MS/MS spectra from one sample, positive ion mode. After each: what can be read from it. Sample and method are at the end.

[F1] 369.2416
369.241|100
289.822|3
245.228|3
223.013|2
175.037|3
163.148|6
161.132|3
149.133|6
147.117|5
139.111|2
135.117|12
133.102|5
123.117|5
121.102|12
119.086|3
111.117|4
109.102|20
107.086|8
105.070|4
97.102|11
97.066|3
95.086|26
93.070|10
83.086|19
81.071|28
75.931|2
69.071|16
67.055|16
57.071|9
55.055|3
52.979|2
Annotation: Main product ions: 109.102 C8H13+, 95.086 C7H11+, 83.086 C6H11+, 81.071 C6H9+, 69.071 C5H9+, 67.055 C5H7+. C22H34O3, [M+Na]+: 3Beta-Hydroxy-23,24-Bisnorchol-5-Enic Acid or an isomer (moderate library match). CC(C(=O)O)C1CCC2C3CC=C4CC(O)CCC4(C)C3CCC12C. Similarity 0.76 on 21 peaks. Retention 474 s.

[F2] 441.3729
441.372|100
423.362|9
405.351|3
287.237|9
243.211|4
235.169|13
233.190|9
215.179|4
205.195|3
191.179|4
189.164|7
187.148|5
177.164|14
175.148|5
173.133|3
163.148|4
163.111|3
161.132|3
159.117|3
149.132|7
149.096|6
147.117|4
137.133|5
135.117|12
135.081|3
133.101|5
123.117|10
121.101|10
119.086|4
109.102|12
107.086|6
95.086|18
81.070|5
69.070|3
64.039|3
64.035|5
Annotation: Fragments: 177.164 C13H21+, 95.086 C7H11+. Neutral formula C30H48O2 ([M+H]+); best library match 11-oxo-alpha-amyrin, SMILES CC1CCC2(C)CCC3(C)C(=CC(=O)C4C5(C)CCC(O)C(C)(C)C5CCC43C)C2C1C. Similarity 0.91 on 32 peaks. Retention 498 s.

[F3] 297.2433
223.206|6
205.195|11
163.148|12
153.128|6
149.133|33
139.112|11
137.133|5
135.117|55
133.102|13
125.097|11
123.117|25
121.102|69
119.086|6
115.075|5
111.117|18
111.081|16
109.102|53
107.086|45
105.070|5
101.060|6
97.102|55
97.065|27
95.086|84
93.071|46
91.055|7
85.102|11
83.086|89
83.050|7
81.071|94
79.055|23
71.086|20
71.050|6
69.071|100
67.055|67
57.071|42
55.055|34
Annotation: Lipid FA 18:2;O (C18H32O3, [M+H]+), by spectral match. Retention 468 s.

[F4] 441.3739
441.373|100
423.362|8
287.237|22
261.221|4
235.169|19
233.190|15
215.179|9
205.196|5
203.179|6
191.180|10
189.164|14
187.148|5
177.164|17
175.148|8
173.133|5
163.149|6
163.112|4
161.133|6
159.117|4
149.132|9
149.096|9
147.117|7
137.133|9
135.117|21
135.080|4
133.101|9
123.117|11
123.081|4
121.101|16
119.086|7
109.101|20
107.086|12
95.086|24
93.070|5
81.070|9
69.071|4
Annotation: Neutral formula C30H48O2 ([M+H]+); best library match 11-oxo-alpha-amyrin, SMILES CC1CCC2(C)CCC3(C)C(=CC(=O)C4C5(C)CCC(O)C(C)(C)C5CCC43C)C2C1C. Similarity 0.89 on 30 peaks. Retention 495 s.

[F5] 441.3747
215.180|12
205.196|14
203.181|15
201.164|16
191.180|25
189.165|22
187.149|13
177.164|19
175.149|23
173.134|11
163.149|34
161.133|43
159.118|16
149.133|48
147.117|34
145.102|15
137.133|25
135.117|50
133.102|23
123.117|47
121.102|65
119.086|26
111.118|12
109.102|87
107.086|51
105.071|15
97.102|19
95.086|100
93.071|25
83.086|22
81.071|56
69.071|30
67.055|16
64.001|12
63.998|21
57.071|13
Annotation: Assigned ions: 163.149 C12H19+, 109.102 C8H13+, 107.086 C8H11+, 95.086 C7H11+, 81.071 C6H9+, 69.071 C5H9+. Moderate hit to 22-Hydoxy-2-hopen-1-one, C1(C(C)(C)O)CCC2(C)C1CCC1(C)C2CCC2C3(C)C(=O)C=CC(C)(C)C3CCC21C; C30H48O2 as [M+H]+. The formula is firmer than the structure. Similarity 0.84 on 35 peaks. Retention 508 s.

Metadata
Sample origin: Euphorbiaceae
MS platform: Q-Exactive Plus
Preparation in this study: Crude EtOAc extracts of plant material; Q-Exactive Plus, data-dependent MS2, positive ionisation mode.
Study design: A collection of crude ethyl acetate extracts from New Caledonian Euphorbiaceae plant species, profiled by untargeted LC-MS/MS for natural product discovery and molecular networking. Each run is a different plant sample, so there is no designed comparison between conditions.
Method: Q-Exactive Plus, ddMS2, positive mode
Setting: New Caledonia
Extract: ethyl acetate
Material: plant crude extract
Project: New Caledonian Euphorbiaceae part1
Tags: euphorbiaceae, new-caledonia
Repository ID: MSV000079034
